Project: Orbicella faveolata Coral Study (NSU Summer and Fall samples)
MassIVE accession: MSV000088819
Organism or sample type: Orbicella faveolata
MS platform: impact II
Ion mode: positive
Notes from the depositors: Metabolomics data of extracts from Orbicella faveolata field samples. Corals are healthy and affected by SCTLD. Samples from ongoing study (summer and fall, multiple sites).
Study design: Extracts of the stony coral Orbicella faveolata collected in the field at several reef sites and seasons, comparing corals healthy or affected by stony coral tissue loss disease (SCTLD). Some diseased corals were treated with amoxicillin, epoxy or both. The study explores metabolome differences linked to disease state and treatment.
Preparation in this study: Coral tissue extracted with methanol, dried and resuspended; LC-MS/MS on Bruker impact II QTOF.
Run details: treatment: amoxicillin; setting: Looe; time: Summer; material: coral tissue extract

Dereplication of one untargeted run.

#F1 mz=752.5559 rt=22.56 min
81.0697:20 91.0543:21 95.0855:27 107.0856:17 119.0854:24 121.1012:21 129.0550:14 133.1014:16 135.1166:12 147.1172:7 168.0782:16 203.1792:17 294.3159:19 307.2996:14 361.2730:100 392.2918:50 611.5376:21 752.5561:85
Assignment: Likely formula C43H78NO7P ([M+H]+, ion C43H79NO7P+). Class: Glycerophospholipids.

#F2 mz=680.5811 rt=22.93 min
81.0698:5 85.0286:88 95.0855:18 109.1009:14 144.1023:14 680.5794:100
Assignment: Peaks explained: 109.1009 C8H13+, 95.0855 C7H11+, 85.0286 C4H5O2+, 81.0698 C6H9+. Level 4: C41H78NO6+.

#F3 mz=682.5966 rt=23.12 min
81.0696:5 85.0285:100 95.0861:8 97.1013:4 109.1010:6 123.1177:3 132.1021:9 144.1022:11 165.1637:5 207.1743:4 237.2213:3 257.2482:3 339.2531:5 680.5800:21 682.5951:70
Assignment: Precursor ion composition C41H80NO6+; no structure assigned.

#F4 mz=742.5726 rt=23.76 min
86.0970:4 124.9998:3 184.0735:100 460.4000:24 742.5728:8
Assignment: Likely formula C42H80NO7P ([M+H]+, ion C42H81NO7P+). Class: Glycerophospholipids.

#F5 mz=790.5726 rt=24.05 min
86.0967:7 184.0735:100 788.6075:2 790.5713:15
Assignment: Composition C46H81NO7P+; not identified further. Class: Glycerophospholipids.
